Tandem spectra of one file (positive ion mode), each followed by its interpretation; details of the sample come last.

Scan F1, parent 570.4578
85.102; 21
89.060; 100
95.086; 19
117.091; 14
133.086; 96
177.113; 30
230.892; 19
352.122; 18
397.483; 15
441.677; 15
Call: Likely formula C29H60O9 ([M+NH4]+, ion C29H64NO9+). Class: Organooxygen compounds. tR 931 s. Energy setting: 25.
Candidates for C29H60O9 [M+NH4]+, with the chance of each: CCCCCCCCCCCCCOCCOCCOCCOCCOCCOCCOCCOCCO 0.30; CC(C)CCCCCCCCCCOCCOCCOCCOCCOCCOCCOCCOCCO 0.07; not listed 0.63
Peak assignments: 85.102 C6H13+; 89.060 C4H9O2+; 95.086 C7H11+; 117.091 C6H13O2+; 133.086 C6H13O3+; 177.113 C8H17O4+

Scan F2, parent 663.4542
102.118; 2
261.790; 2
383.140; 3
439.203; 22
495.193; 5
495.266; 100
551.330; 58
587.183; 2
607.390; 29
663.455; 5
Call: Tris(2,4-di-tert-butylphenyl)phosphate, C42H63O4P, [M+H]+, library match (level 2). SMILES C(C)(C)(C)c1cc(C(C)(C)C)ccc1OP(=O)(Oc1ccc(C(C)(C)C)cc1C(C)(C)C)Oc1ccc(C(C)(C)C)cc1C(C)(C)C. (Organic acids and derivatives > Organic phosphoric acids and derivatives). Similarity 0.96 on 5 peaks. tR 932 s. Energy setting: 25.
Peak assignments: 551.330 C34H48O4P+ (C8H16 lost); 663.455 precursor

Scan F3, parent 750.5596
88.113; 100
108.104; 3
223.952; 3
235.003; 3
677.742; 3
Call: Unknown. tR 934 s. Energy setting: 25.

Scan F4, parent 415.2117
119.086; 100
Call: The ion is C24H31O6+. tR 935 s. Energy setting: 25.
Candidates for C24H32O7 [M+H-H2O]+, with the chance of each: Schizandrin, COc1cc2c(c(OC)c1OC)-c1c(cc(OC)c(OC)c1OC)CC(C)(O)C(C)C2 0.27; not listed 0.73
Peak assignments: 119.086 C9H11+

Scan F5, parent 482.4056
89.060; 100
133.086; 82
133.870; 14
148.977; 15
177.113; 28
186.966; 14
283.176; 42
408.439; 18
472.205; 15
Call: Likely formula C25H52O7 ([M+NH4]+, ion C25H56NO7+). Class: Organooxygen compounds. tR 937 s. Energy setting: 25.
Candidates for C25H52O7 [M+NH4]+, with the chance of each: CCCCCCCCCCCCCOCCOCCOCCOCCOCCOCCO 0.28; CCCCCCCCCCCC(C)OCCOCCOCCOCCOCCOCCO (in silico) 0.06; not listed 0.66
Peak assignments: 283.176 C12H27O7+ (C13H29N lost)

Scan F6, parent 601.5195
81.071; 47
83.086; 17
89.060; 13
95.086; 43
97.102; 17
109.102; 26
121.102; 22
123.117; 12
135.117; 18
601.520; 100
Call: Likely formula C39H70O5 ([M+H-H2O]+, ion C39H69O4+). Class: Glycerolipids. tR 938 s. Energy setting: 25.
Peak assignments: 81.071 C6H9+; 83.086 C6H11+; 95.086 C7H11+; 97.102 C7H13+; 109.102 C8H13+; 121.102 C9H13+; 123.117 C9H15+; 135.117 C10H15+; 601.520 precursor

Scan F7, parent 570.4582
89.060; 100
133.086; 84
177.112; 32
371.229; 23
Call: Likely formula C29H60O9 ([M+NH4]+, ion C29H64NO9+). Class: Organooxygen compounds. tR 940 s. Energy setting: 25.
Candidates for C29H60O9 [M+NH4]+, with the chance of each: CCCCCCCCCCCC(C)OCCOCCOCCOCCOCCOCCOCCOCCO 0.26; CCCCCCCCCCCCCOCCOCCOCCOCCOCCOCCOCCOCCO 0.14; CCCCCCCCCCC(CC)OCCOCCOCCOCCOCCOCCOCCOCCO (in silico) 0.04; CCCCCCC(CCCCCC)OCCOCCOCCOCCOCCOCCOCCOCCO (in silico) 0.03; not listed 0.53
Peak assignments: 89.060 C4H9O2+; 133.086 C6H13O3+; 177.112 C8H17O4+; 371.229 C16H35O9+ (C13H29N lost)

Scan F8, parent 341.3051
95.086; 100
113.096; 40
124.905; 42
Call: The ion is C21H41O3+. tR 941 s. Energy setting: 25.
Candidates for C21H40O3 [M+H]+, with the chance of each: 3-(oxolan-2-yl)propyl tetradecanoate, CCCCCCCCCCCCCC(=O)OCCCC1CCCO1 0.10; methyl 14-oxoicosanoate, CCCCCCC(=O)CCCCCCCCCCCCC(=O)OC 0.04; not listed 0.86
Peak assignments: 95.086 C7H11+; 113.096 C7H13O+

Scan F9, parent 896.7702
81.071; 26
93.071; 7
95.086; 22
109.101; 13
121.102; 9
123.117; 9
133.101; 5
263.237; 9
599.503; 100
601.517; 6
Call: triacylglycerol; TG 54:6; C57H98O6; [M+NH4]+. tR 942 s. Energy setting: 25.
Peak assignments: 81.071 C6H9+; 93.071 C7H9+; 95.086 C7H11+; 109.101 C8H13+; 121.102 C9H13+; 123.117 C9H15+; 133.101 C10H13+

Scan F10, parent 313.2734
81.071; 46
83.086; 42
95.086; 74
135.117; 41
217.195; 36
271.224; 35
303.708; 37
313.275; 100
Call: The ion is C19H37O3+. tR 944 s. Energy setting: 25.
Candidates for C19H38O4 [M+H-H2O]+, with the chance of each: 2,4-dihydroxyheptadecyl acetate, CCCCCCCCCCCCCC(O)CC(O)COC(C)=O 0.11; not listed 0.89
Peak assignments: 81.071 C6H9+; 83.086 C6H11+; 95.086 C7H11+; 135.117 C10H15+ (C9H22O3 lost); 313.275 precursor

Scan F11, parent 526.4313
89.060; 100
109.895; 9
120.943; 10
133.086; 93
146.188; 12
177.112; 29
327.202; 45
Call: Likely formula C27H56O8 ([M+NH4]+, ion C27H60NO8+). Class: Organooxygen compounds. tR 944 s. Energy setting: 25.
Candidates for C27H56O8 [M+NH4]+, with the chance of each: CCCCCCCCCCCCCOCCOCCOCCOCCOCCOCCOCCO 0.19; CCCCCCCCCCCC(C)OCCOCCOCCOCCOCCOCCOCCO (in silico) 0.10; not listed 0.71

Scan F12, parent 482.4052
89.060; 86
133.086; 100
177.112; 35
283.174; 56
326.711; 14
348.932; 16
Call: Likely formula C25H52O7 ([M+NH4]+, ion C25H56NO7+). Class: Organooxygen compounds. tR 946 s. Energy setting: 25.
Candidates for C25H52O7 [M+NH4]+, with the chance of each: CCCCCCCCCCCCCOCCOCCOCCOCCOCCOCCO 0.28; CCCCCCCCCCCC(C)OCCOCCOCCOCCOCCOCCO (in silico) 0.06; not listed 0.66

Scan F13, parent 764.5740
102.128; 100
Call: Unknown. tR 946 s. Energy setting: 25.

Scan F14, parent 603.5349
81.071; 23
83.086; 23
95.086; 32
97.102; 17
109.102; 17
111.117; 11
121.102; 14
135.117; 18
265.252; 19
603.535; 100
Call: The ion is C39H71O4+. Class: Glycerolipids. tR 947 s. Energy setting: 25.
Peak assignments: 81.071 C6H9+; 83.086 C6H11+; 95.086 C7H11+; 97.102 C7H13+; 109.102 C8H13+; 111.117 C8H15+; 121.102 C9H13+; 135.117 C10H15+; 603.535 precursor

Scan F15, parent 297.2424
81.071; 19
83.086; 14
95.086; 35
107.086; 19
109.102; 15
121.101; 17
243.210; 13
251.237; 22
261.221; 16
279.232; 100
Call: The ion is C18H33O3+. tR 948 s. Energy setting: 25.
Peak assignments: 81.071 C6H9+; 83.086 C6H11+; 95.086 C7H11+; 107.086 C8H11+ (C10H22O3 lost); 109.102 C8H13+ (C10H20O3 lost); 121.101 C9H13+ (C9H20O3 lost); 251.237 C17H31O+ (CH2O2 lost); 279.232 C18H31O2+ (H2O lost)

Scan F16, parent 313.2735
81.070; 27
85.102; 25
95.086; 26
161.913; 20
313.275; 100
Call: The ion is C19H37O3+. tR 952 s. Energy setting: 25.
Peak assignments: 81.070 C6H9+; 85.102 C6H13+; 95.086 C7H11+; 313.275 precursor

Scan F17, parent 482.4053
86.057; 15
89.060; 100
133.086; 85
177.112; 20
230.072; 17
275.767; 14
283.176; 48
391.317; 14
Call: Likely formula C25H52O7 ([M+NH4]+, ion C25H56NO7+). Class: Organooxygen compounds. tR 954 s. Energy setting: 25.
Candidates for C25H52O7 [M+NH4]+, with the chance of each: CCCCCCCCCCCCCOCCOCCOCCOCCOCCOCCO 0.28; CCCCCCCCCCCC(C)OCCOCCOCCOCCOCCOCCO (in silico) 0.06; not listed 0.66
Peak assignments: 283.176 C12H27O7+ (C13H29N lost)

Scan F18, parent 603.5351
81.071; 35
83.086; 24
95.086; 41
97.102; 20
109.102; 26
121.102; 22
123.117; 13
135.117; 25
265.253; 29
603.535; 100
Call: The ion is C39H71O4+. Class: Glycerolipids. tR 954 s. Energy setting: 25.
Peak assignments: 81.071 C6H9+; 83.086 C6H11+; 95.086 C7H11+; 97.102 C7H13+; 109.102 C8H13+; 121.102 C9H13+; 123.117 C9H15+; 135.117 C10H15+; 265.253 C18H33O+; 603.535 precursor

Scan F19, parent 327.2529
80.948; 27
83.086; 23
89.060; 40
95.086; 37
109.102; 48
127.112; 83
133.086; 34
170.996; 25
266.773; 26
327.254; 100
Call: The ion is C19H35O4+. tR 956 s. Energy setting: 25.
Peak assignments: 83.086 C6H11+; 95.086 C7H11+; 109.102 C8H13+; 127.112 C8H15O+; 327.254 precursor

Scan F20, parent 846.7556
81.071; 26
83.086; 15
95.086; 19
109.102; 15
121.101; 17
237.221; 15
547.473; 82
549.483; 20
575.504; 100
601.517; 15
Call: Lipid: TG 50:3 (C53H96O6, [M+NH4]+). tR 956 s. Energy setting: 25.
Peak assignments: 81.071 C6H9+; 83.086 C6H11+; 95.086 C7H11+; 109.102 C8H13+; 121.101 C9H13+

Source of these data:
Organism or sample type: Homo sapiens
Instrument: Thermo Q Exactive Orbitrap
Sample metadata: a blank or control run
Sample metadata: strain: RCC4; extract: methanol-chloroform lipid extraction; medium: DMEM with 10% fetal bovine serum; genotype: control shRNA (shNC); method: positive ion mode; material: renal cancer cells
Study: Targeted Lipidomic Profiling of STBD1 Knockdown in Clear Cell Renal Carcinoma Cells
